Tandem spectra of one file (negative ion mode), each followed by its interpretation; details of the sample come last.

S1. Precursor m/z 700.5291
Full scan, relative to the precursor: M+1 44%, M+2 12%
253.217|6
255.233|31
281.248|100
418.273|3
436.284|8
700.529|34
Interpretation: Likely formula C39H76NO7P ([M-H]-, ion C39H75NO7P-). Likely class: Glycerophospholipids. (p = 0.99). tR 642 s. CE 25.
Annotated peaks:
  700.529 = precursor
  436.284 = C21H43NO6P-
  281.248 = C18H33O2-
  255.233 = C16H31O2-
  253.217 = C16H29O2-

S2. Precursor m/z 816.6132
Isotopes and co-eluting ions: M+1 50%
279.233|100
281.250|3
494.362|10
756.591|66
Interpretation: Likely formula C44H86NO7P ([M+HCOO]-, ion C45H87NO9P-). (p = 0.98). tR 644 s. CE 25.
Annotated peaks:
  756.591 = C43H83NO7P- (loss of C2H4O2)
  494.362 = C25H53NO6P-
  279.233 = C18H31O2-

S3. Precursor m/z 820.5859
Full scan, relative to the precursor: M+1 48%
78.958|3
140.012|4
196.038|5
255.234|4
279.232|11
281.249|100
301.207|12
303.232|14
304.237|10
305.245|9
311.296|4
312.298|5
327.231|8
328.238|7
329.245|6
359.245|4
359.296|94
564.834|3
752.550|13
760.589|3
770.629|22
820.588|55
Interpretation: Level 3: PE 18:1_24:4 | C47H84NO8P | [M-H]-. Chain lengths come from the fragments; sn-positions and double-bond positions are open. tR 645 s. CE 25.
Annotated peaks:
  820.588 = precursor
  359.296 = C24H39O2-
  327.231 = C15H36O5P-
  311.296 = C20H39O2-
  303.232 = C20H31O2-
  281.249 = C18H33O2-
  279.232 = C18H31O2-
  196.038 = C5H11NO5P-

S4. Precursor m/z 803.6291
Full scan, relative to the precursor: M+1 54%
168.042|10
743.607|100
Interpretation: Lipid: SM 38:1;O2 (C43H87N2O6P, [M+HCOO]-). tR 647 s. CE 25.
Annotated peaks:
  743.607 = C42H84N2O6P- (loss of C2H4O2)
  168.042 = C4H11NO4P-

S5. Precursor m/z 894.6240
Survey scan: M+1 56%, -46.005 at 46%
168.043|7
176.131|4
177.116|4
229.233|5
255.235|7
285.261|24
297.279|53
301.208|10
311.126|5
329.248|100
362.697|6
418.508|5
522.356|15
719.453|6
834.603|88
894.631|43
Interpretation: phosphatidylcholine; PC 19:0_22:5; C49H88NO8P; [M+HCOO]-. Double-bond positions are not determined. tR 647 s. CE 25.
Annotated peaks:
  894.631 = precursor
  834.603 = C48H85NO8P- (loss of C2H4O2)
  522.356 = C26H53NO7P-
  329.248 = C22H33O2-
  311.126 = C12H24O7P-
  297.279 = C19H37O2-
  168.043 = C4H11NO4P-

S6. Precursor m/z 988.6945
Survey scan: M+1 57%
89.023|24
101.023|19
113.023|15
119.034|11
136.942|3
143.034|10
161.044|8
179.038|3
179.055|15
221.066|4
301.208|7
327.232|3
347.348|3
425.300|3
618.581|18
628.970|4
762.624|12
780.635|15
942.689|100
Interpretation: The ion is C53H98NO15-. Likely class: Sphingolipids. (p = 0.93). tR 648 s. CE 25.
Annotated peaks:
  942.689 = C52H96NO13- (loss of CH2O2)
  780.635 = C46H86NO8-
  762.624 = C46H84NO7-
  618.581 = C40H76NO3-
  101.023 = C4H5O3-

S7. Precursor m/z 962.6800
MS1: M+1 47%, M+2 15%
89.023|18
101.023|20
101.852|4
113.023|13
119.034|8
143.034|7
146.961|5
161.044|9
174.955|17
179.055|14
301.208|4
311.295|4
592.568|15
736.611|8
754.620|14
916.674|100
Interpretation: The ion is C51H96NO15-. Likely class: Sphingolipids. (p = 0.97). tR 649 s. CE 25.
Annotated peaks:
  916.674 = C50H94NO13- (loss of CH2O2)
  754.620 = C44H84NO8-
  736.611 = C44H82NO7-
  592.568 = C38H74NO3-
  179.055 = C6H11O6-
  161.044 = C6H9O5-
  143.034 = C6H7O4-
  119.034 = C4H7O4-
  113.023 = C5H5O3-
  101.023 = C4H5O3-

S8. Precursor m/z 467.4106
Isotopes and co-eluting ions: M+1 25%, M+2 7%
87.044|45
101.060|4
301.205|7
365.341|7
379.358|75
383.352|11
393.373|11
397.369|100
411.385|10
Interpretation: The ion is C29H55O4-. Likely class: Fatty Acyls. (p = 1.00). tR 650 s. CE 25.
Annotated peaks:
  411.385 = C26H51O3- (loss of C3H4O)
  397.369 = C25H49O3- (loss of C4H6O)
  393.373 = C26H49O2- (loss of C3H6O2)
  383.352 = C24H47O3- (loss of C5H8O)
  379.358 = C25H47O2- (loss of C4H8O2)
  365.341 = C24H45O2- (loss of C5H10O2)

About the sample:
MS platform: Thermo Q Exactive Plus Orbitrap
Preparation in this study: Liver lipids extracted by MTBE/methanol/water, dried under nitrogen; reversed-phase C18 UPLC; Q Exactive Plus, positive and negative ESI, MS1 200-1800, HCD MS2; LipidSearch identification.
Method: negative mode, reversed phase C18
Run type: pooled QC
This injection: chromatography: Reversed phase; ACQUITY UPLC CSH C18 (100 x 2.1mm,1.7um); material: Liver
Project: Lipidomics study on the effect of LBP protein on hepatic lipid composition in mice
